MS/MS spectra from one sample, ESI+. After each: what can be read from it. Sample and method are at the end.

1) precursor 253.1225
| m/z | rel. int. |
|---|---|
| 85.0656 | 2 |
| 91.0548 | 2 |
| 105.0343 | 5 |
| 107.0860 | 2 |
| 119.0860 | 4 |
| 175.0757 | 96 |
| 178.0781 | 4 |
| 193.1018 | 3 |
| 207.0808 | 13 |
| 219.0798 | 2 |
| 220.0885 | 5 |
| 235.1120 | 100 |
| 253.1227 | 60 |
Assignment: C17H17O2+; most likely C17H16O2 as [M+H]+. No structure assigned. Estimated probability 0.99. Elutes at 5.5 min.
Peak formulas, by exact mass: m/z 105.0343 C7H5O+; m/z 175.0757 C11H11O2+ loss of C6H6; m/z 207.0808 C15H11O+ loss of C2H6O; m/z 235.1120 C17H15O+ loss of H2O; m/z 253.1227 C17H17O2+ precursor

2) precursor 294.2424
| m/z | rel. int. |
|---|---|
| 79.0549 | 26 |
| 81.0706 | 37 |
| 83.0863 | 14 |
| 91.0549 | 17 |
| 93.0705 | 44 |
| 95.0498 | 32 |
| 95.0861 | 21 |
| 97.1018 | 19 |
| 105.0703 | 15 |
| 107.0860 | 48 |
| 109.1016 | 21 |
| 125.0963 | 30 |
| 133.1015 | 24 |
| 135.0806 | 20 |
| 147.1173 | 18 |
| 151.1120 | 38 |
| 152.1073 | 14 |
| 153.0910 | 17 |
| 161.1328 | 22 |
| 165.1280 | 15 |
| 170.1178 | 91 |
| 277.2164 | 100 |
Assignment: The ion is C18H32NO2+. Estimated probability 0.93. Elutes at 5.8 min.
Peak formulas, by exact mass: m/z 79.0549 C6H7+; m/z 81.0706 C6H9+; m/z 83.0863 C6H11+; m/z 91.0549 C7H7+; m/z 93.0705 C7H9+; m/z 95.0498 C6H7O+; m/z 95.0861 C7H11+; m/z 97.1018 C7H13+; m/z 105.0703 C8H9+; m/z 107.0860 C8H11+; m/z 109.1016 C8H13+; m/z 125.0963 C8H13O+; m/z 133.1015 C10H13+; m/z 135.0806 C9H11O+; m/z 147.1173 C11H15+; m/z 151.1120 C10H15O+; m/z 152.1073 C9H14NO+; m/z 153.0910 C9H13O2+; m/z 161.1328 C12H17+; m/z 165.1280 C11H17O+; m/z 170.1178 C9H16NO2+; m/z 277.2164 C18H29O2+ loss of NH3

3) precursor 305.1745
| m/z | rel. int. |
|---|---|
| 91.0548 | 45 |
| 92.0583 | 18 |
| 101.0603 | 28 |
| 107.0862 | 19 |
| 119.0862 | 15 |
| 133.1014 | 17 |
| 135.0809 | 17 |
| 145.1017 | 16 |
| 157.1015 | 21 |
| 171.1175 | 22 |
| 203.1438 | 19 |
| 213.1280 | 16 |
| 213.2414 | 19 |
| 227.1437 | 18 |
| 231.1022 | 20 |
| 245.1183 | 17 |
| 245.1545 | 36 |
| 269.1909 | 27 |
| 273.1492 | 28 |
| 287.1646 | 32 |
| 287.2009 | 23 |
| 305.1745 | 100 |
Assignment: The ion is C18H25O4+. Estimated probability 1.00. Elutes at 5.1 min.
Peak formulas, by exact mass: m/z 91.0548 C7H7+; m/z 101.0603 C5H9O2+; m/z 107.0862 C8H11+; m/z 119.0862 C9H11+; m/z 133.1014 C10H13+; m/z 135.0809 C9H11O+; m/z 145.1017 C11H13+; m/z 157.1015 C12H13+; m/z 171.1175 C13H15+; m/z 203.1438 C14H19O+; m/z 213.1280 C15H17O+ loss of C3H8O3; m/z 227.1437 C16H19O+ loss of C2H6O3; m/z 231.1022 C14H15O3+ loss of C4H10O; m/z 245.1183 C15H17O3+ loss of C3H8O; m/z 245.1545 C16H21O2+ loss of C2H4O2; m/z 273.1492 C17H21O3+ loss of CH4O; m/z 287.1646 C18H23O3+ loss of H2O; m/z 305.1745 C18H25O4+ precursor

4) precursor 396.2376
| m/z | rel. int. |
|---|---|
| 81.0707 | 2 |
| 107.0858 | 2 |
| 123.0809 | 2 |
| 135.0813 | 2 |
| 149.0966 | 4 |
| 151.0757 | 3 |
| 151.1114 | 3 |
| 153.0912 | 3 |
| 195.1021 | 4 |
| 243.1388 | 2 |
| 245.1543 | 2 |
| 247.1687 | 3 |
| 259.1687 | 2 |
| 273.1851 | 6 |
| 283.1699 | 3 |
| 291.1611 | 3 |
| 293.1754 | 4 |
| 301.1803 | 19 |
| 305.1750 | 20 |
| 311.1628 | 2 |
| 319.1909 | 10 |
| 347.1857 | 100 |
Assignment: C21H34NO6+; most likely C21H30O6 as [M+NH4]+. No structure assigned. Estimated probability 0.97. Elutes at 5.5 min.
Peak formulas, by exact mass: m/z 149.0966 C10H13O+; m/z 195.1021 C11H15O3+; m/z 273.1851 C18H25O2+; m/z 293.1754 C17H25O4+; m/z 301.1803 C19H25O3+ loss of C2H9NO3; m/z 305.1750 C18H25O4+ loss of C3H9NO2; m/z 319.1909 C19H27O4+ loss of C2H7NO2; m/z 347.1857 C20H27O5+ loss of CH7NO

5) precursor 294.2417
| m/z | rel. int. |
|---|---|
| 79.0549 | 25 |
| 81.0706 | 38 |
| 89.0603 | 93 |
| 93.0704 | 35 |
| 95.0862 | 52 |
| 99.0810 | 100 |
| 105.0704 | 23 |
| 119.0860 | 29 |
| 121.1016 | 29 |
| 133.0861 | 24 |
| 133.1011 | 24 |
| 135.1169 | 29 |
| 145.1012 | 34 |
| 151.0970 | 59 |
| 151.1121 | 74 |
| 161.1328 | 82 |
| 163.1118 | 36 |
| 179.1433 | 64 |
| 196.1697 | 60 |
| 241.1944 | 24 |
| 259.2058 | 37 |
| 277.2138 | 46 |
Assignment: The ion is C18H32NO2+. Estimated probability 0.91. Elutes at 5.6 min.
Peak formulas, by exact mass: m/z 79.0549 C6H7+; m/z 81.0706 C6H9+; m/z 93.0704 C7H9+; m/z 95.0862 C7H11+; m/z 99.0810 C6H11O+; m/z 105.0704 C8H9+; m/z 119.0860 C9H11+; m/z 121.1016 C9H13+; m/z 133.1011 C10H13+; m/z 135.1169 C10H15+; m/z 145.1012 C11H13+; m/z 151.1121 C10H15O+; m/z 161.1328 C12H17+; m/z 163.1118 C11H15O+; m/z 179.1433 C12H19O+; m/z 196.1697 C12H22NO+ loss of C6H10O; m/z 259.2058 C18H27O+ loss of H2O + NH3

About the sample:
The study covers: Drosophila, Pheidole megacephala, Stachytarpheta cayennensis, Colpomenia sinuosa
MS platform: Q Exactive
Preparation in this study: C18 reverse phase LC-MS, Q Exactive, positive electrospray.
Sample metadata: method: C18 reverse phase, positive mode, Q Exactive; latitude and longitude as deposited: 21.59 N, 157.96 W; material: seawater dissolved organic matter; extract: methanol (100%)
Study: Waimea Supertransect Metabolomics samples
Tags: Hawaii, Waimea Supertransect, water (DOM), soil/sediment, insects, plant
